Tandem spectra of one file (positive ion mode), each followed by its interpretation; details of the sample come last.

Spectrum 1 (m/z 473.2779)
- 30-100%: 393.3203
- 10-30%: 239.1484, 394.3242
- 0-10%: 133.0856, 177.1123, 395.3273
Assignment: Likely formula C21H44O9S ([M+H]+, ion C21H45O9S+). Likely class: Organic sulfuric acids and derivatives. It comes off at 5.6 min.
Ranked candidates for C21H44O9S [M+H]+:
- CCCCCCCCCCCOCCOCCOCCOCCOCCOS(=O)(=O)O (in silico): 0.20
- other: 0.80
Annotated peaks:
- m/z 133.0856 C6H13O3+
- m/z 239.1484 C10H23O6+
- m/z 393.3203 C21H45O6+ (loss of SO3)

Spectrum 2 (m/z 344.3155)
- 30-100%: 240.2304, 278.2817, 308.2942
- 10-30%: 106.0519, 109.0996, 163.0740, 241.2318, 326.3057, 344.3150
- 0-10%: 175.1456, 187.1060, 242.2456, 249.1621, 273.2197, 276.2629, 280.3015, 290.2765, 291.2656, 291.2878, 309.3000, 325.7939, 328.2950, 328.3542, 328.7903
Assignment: Likely formula C20H41NO3 ([M+H]+, ion C20H42NO3+). It comes off at 5.6 min.
Annotated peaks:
- m/z 240.2304 C15H30NO+ (loss of C5H12O2)
- m/z 242.2456 C15H32NO+ (loss of C5H10O2)
- m/z 278.2817 C19H36N+ (loss of CH6O3)
- m/z 280.3015 C19H38N+ (loss of CH2O2 + H2O)
- m/z 291.2656 C20H35O+ (loss of 2 H2O + NH3)
- m/z 308.2942 C20H38NO+ (loss of 2 H2O)
- m/z 326.3057 C20H40NO2+ (loss of H2O)
- m/z 344.3150 C20H42NO3+ precursor

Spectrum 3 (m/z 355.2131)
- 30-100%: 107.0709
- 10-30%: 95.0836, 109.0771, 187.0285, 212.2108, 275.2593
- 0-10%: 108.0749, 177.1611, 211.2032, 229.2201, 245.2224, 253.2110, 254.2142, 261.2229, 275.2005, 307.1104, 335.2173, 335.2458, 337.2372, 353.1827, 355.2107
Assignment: No confident match or formula. It comes off at 5.7 min.

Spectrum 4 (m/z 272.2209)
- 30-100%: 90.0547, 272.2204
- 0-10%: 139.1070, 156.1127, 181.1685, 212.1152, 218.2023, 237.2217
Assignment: Likely formula C15H29NO3 ([M+H]+, ion C15H30NO3+). Likely class: Carboxylic acids and derivatives. It comes off at 5.7 min.
Annotated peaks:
- m/z 90.0547 C3H8NO2+ (loss of C12H22O)
- m/z 272.2204 C15H30NO3+ precursor

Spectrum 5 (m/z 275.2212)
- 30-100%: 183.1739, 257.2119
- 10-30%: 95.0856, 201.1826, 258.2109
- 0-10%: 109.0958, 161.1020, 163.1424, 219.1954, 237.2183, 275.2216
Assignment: [M+H]+ of MG 12:0, C15H30O4. It comes off at 5.8 min.
Annotated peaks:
- m/z 95.0856 C7H11+ (loss of C8H20O4)
- m/z 183.1739 C12H23O+ (loss of C3H8O3)
- m/z 257.2119 C15H29O3+ (loss of H2O)
- m/z 275.2216 C15H31O4+ precursor

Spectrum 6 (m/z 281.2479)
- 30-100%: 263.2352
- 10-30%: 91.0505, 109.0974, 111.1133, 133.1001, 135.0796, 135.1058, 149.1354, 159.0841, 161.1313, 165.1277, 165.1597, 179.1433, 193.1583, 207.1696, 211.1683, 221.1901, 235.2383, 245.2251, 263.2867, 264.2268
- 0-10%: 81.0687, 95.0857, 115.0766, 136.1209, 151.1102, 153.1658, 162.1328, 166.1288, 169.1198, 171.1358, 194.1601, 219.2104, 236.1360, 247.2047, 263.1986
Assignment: Composition C18H33O2+; not identified further. It comes off at 6.1 min.
Annotated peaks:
- m/z 81.0687 C6H9+
- m/z 95.0857 C7H11+ (loss of C11H22O2)
- m/z 133.1001 C10H13+ (loss of C8H20O2)
- m/z 135.0796 C9H11O+ (loss of C9H22O)
- m/z 151.1102 C10H15O+ (loss of C8H18O)
- m/z 165.1277 C11H17O+ (loss of C7H16O)
- m/z 179.1433 C12H19O+ (loss of C6H14O)
- m/z 193.1583 C13H21O+ (loss of C5H12O)
- m/z 211.1683 C13H23O2+ (loss of C5H10)
- m/z 219.2104 C16H27+ (loss of C2H6O2)
- m/z 221.1901 C15H25O+ (loss of C3H8O)
- m/z 245.2251 C18H29+ (loss of 2 H2O)
- m/z 247.2047 C17H27O+ (loss of CH6O)
- m/z 263.2352 C18H31O+ (loss of H2O)

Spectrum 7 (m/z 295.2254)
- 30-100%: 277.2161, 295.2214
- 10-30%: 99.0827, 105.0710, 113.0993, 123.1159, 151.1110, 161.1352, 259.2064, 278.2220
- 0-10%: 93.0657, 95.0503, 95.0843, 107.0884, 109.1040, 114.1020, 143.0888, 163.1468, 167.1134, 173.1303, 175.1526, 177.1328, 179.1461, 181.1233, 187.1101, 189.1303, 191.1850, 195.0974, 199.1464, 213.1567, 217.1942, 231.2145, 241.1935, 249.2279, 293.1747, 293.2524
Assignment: Composition C18H31O3+; not identified further. Likely class: Fatty Acyls. It comes off at 6.1 min.
Annotated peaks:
- m/z 95.0503 C6H7O+
- m/z 95.0843 C7H11+
- m/z 105.0710 C8H9+ (loss of C10H22O3)
- m/z 123.1159 C9H15+ (loss of C9H16O3)
- m/z 151.1110 C10H15O+ (loss of C8H16O2)
- m/z 163.1468 C12H19+ (loss of C6H12O3)
- m/z 181.1233 C11H17O2+ (loss of C7H14O)
- m/z 199.1464 C15H19+ (loss of C3H12O3)
- m/z 217.1942 C16H25+ (loss of C2H6O3)
- m/z 241.1935 C18H25+ (loss of 3 H2O)
- m/z 259.2064 C18H27O+ (loss of 2 H2O)
- m/z 277.2161 C18H29O2+ (loss of H2O)

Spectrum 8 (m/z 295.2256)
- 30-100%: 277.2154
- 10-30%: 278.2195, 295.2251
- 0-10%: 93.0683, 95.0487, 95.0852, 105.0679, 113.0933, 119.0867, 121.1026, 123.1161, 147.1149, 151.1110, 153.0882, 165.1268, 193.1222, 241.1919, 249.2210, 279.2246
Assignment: Composition C18H31O3+; not identified further. It comes off at 6.1 min.
Annotated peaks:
- m/z 95.0487 C6H7O+
- m/z 95.0852 C7H11+
- m/z 123.1161 C9H15+ (loss of C9H16O3)
- m/z 165.1268 C11H17O+ (loss of C7H14O2)
- m/z 193.1222 C12H17O2+ (loss of C6H14O)
- m/z 249.2210 C17H29O+ (loss of CH2O2)
- m/z 277.2154 C18H29O2+ (loss of H2O)
- m/z 295.2251 C18H31O3+ precursor

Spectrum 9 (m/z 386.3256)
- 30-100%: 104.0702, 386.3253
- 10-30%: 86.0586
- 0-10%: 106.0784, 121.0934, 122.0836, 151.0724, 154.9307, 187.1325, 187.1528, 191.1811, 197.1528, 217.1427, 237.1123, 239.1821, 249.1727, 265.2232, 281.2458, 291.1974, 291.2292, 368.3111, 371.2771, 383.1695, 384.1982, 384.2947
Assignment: Composition C22H44NO4+; not identified further. It comes off at 6.2 min.
Annotated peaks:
- m/z 86.0586 C4H8NO+
- m/z 104.0702 C4H10NO2+
- m/z 187.1325 C10H19O3+ (loss of C12H25NO)
- m/z 197.1528 C12H21O2+ (loss of C10H23NO2)
- m/z 217.1427 C11H21O4+ (loss of C11H23N)
- m/z 281.2458 C18H33O2+ (loss of C4H11NO2)
- m/z 291.2292 C19H31O2+ (loss of C3H13NO2)
- m/z 386.3253 C22H44NO4+ precursor

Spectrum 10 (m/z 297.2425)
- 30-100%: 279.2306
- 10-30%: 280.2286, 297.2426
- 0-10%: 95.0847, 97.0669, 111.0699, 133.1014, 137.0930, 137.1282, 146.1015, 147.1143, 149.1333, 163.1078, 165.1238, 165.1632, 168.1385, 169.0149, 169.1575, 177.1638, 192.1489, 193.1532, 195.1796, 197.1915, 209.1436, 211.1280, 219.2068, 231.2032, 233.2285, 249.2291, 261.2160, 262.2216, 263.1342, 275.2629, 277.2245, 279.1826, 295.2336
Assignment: Composition C18H33O3+; not identified further. It comes off at 6.3 min.
Annotated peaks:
- m/z 95.0847 C7H11+
- m/z 133.1014 C10H13+ (loss of C8H20O3)
- m/z 149.1333 C11H17+ (loss of C7H16O3)
- m/z 177.1638 C13H21+ (loss of C5H12O3)
- m/z 279.2306 C18H31O2+ (loss of H2O)
- m/z 297.2426 C18H33O3+ precursor

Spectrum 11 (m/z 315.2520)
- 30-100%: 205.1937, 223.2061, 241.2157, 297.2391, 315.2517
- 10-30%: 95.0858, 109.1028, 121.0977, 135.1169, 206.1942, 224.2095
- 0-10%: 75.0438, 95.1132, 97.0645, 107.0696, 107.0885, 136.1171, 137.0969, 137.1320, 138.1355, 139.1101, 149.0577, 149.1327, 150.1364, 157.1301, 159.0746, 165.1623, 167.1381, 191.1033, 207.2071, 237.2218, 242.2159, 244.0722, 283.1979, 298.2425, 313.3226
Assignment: Likely formula C18H34O4 ([M+H]+, ion C18H35O4+). Likely class: Glycerolipids. It comes off at 6.4 min.
Annotated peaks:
- m/z 75.0438 C3H7O2+
- m/z 95.0858 C7H11+
- m/z 97.0645 C6H9O+
- m/z 107.0696 C4H11O3+
- m/z 135.1169 C10H15+ (loss of C8H20O4)
- m/z 137.0969 C9H13O+ (loss of C9H22O3)
- m/z 137.1320 C10H17+ (loss of C8H18O4)
- m/z 149.1327 C11H17+ (loss of C7H18O4)
- m/z 165.1623 C12H21+ (loss of C6H14O4)
- m/z 205.1937 C15H25+ (loss of C3H10O4)
- m/z 223.2061 C15H27O+ (loss of C3H8O3)
- m/z 237.2218 C16H29O+ (loss of C2H6O3)
- m/z 241.2157 C15H29O2+ (loss of C3H6O2)
- m/z 315.2517 C18H35O4+ precursor

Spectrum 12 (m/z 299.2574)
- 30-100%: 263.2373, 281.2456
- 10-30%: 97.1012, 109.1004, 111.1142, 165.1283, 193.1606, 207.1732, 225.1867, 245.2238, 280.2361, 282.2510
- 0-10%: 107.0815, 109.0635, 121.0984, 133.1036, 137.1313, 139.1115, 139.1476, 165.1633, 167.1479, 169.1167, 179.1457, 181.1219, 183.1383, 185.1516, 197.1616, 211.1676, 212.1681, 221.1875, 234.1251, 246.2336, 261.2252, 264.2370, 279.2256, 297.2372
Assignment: Composition C18H35O3+; not identified further. It comes off at 6.5 min.
Ranked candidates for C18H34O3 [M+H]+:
- FA 18:1+1O, CCCCCCCCC1OC1CCCCCCCC(=O)O: 0.25
- 10-Oxooctadecanoic acid, CCCCCCCCC(=O)CCCCCCCCC(=O)O: 0.03
- other: 0.72
Annotated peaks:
- m/z 97.1012 C7H13+
- m/z 109.0635 C7H9O+ (loss of C11H26O2)
- m/z 109.1004 C8H13+ (loss of C10H22O3)
- m/z 137.1313 C10H17+ (loss of C8H18O3)
- m/z 139.1115 C9H15O+ (loss of C9H20O2)
- m/z 139.1476 C10H19+ (loss of C8H16O3)
- m/z 165.1633 C12H21+ (loss of C6H14O3)
- m/z 183.1383 C11H19O2+ (loss of C7H16O)
- m/z 211.1676 C13H23O2+ (loss of C5H12O)
- m/z 263.2373 C18H31O+ (loss of 2 H2O)
- m/z 281.2456 C18H33O2+ (loss of H2O)

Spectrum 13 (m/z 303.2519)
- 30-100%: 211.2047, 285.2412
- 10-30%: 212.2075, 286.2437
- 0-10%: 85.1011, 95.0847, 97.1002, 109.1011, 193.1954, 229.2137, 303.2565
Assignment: MG 14:0, C17H34O4, [M+H]+ (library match). (monoacylglycerol). It comes off at 6.5 min.
Annotated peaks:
- m/z 85.1011 C6H13+
- m/z 95.0847 C7H11+
- m/z 97.1002 C7H13+
- m/z 109.1011 C8H13+ (loss of C9H22O4)
- m/z 193.1954 C14H25+ (loss of C3H10O4)
- m/z 211.2047 C14H27O+ (loss of C3H8O3)
- m/z 285.2412 C17H33O3+ (loss of H2O)

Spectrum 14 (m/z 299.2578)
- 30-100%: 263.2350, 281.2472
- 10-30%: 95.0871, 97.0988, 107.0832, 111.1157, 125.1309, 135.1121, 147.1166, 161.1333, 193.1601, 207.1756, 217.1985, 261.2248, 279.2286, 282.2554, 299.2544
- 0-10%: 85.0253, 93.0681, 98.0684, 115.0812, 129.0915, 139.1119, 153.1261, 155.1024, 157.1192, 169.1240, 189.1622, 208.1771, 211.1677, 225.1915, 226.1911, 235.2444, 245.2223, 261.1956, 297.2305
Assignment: Composition C18H35O3+; not identified further. It comes off at 6.5 min.
Annotated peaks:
- m/z 111.1157 C8H15+ (loss of C10H20O3)
- m/z 125.1309 C9H17+ (loss of C9H18O3)
- m/z 129.0915 C7H13O2+ (loss of C11H22O)
- m/z 139.1119 C9H15O+ (loss of C9H20O2)
- m/z 147.1166 C11H15+ (loss of C7H20O3)
- m/z 153.1261 C10H17O+ (loss of C8H18O2)
- m/z 161.1333 C12H17+ (loss of C6H18O3)
- m/z 211.1677 C13H23O2+ (loss of C5H12O)
- m/z 263.2350 C18H31O+ (loss of 2 H2O)
- m/z 281.2472 C18H33O2+ (loss of H2O)
- m/z 299.2544 C18H35O3+ precursor

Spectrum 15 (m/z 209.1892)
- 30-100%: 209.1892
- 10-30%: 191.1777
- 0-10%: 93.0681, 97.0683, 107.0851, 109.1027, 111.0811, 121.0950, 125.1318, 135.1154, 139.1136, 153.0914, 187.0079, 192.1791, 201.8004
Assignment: Likely formula C14H24O ([M+H]+, ion C14H25O+). It comes off at 6.6 min.
Annotated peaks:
- m/z 107.0851 C8H11+ (loss of C6H14O)
- m/z 111.0811 C7H11O+ (loss of C7H14)
- m/z 125.1318 C9H17+ (loss of C5H8O)
- m/z 135.1154 C10H15+ (loss of C4H10O)
- m/z 191.1777 C14H23+ (loss of H2O)
- m/z 209.1892 C14H25O+ precursor

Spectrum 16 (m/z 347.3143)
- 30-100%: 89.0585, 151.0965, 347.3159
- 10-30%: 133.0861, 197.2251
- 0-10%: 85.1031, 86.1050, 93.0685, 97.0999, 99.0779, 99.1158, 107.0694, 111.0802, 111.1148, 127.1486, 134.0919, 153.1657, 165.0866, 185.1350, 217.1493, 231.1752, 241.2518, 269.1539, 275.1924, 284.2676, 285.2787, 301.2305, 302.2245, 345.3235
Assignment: Composition C20H43O4+; not identified further. Likely class: Organooxygen compounds. It comes off at 6.6 min.
Annotated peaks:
- m/z 93.0685 C7H9+
- m/z 97.0999 C7H13+
- m/z 99.1158 C7H15+
- m/z 107.0694 C4H11O3+
- m/z 111.0802 C7H11O+
- m/z 127.1486 C9H19+
- m/z 151.0965 C6H15O4+ (loss of C14H28)
- m/z 197.2251 C14H29+ (loss of C6H14O4)
- m/z 241.2518 C16H33O+ (loss of C4H10O3)
- m/z 285.2787 C18H37O2+ (loss of C2H6O2)
- m/z 347.3159 C20H43O4+ precursor

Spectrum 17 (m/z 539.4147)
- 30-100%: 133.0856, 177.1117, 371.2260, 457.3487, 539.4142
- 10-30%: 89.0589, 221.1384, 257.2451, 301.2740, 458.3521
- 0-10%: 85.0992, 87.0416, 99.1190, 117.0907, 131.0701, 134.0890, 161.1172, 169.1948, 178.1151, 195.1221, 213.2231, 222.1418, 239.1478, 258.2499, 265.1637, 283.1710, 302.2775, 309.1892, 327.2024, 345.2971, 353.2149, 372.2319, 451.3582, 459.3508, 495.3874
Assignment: Likely formula C28H58O9 ([M+H]+, ion C28H59O9+). Likely class: Organooxygen compounds. It comes off at 6.6 min.
Ranked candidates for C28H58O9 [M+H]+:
- Octaethylene glycol monododecyl ether, CCCCCCCCCCCCOCCOCCOCCOCCOCCOCCOCCOCCO: 0.34
- other: 0.66
Annotated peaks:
- m/z 89.0589 C4H9O2+
- m/z 117.0907 C6H13O2+
- m/z 131.0701 C6H11O3+
- m/z 133.0856 C6H13O3+
- m/z 161.1172 C8H17O3+
- m/z 169.1948 C12H25+
- m/z 177.1117 C8H17O4+
- m/z 221.1384 C10H21O5+
- m/z 257.2451 C16H33O2+
- m/z 265.1637 C12H25O6+
- m/z 301.2740 C18H37O3+
- m/z 309.1892 C14H29O7+
- m/z 327.2024 C14H31O8+
- m/z 345.2971 C20H41O4+ (loss of C8H18O5)
- m/z 353.2149 C16H33O8+ (loss of C12H26O)
- m/z 371.2260 C16H35O9+ (loss of C12H24)
- m/z 457.3487 C26H49O6+ (loss of C2H10O3)
- m/z 495.3874 C26H55O8+ (loss of C2H4O)
- m/z 539.4142 C28H59O9+ precursor

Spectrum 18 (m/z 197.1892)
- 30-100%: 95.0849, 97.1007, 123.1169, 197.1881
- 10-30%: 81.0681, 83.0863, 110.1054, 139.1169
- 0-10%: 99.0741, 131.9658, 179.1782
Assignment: Composition C13H25O+; not identified further. It comes off at 6.7 min.
Annotated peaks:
- m/z 83.0863 C6H11+ (loss of C7H14O)
- m/z 95.0849 C7H11+ (loss of C6H14O)
- m/z 97.1007 C7H13+ (loss of C6H12O)
- m/z 123.1169 C9H15+ (loss of C4H10O)
- m/z 179.1782 C13H23+ (loss of H2O)
- m/z 197.1881 C13H25O+ precursor

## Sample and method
Organism: Homo sapiens
MS platform: maXis
Preparation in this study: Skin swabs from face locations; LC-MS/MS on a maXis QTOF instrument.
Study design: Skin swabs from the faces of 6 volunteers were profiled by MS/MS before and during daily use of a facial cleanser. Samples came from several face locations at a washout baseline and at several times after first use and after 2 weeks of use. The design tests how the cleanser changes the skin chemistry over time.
Material: facial skin swab
Time: day 1, 24 hours after first use
Treatment: Colgate facial cleanser
Dataset: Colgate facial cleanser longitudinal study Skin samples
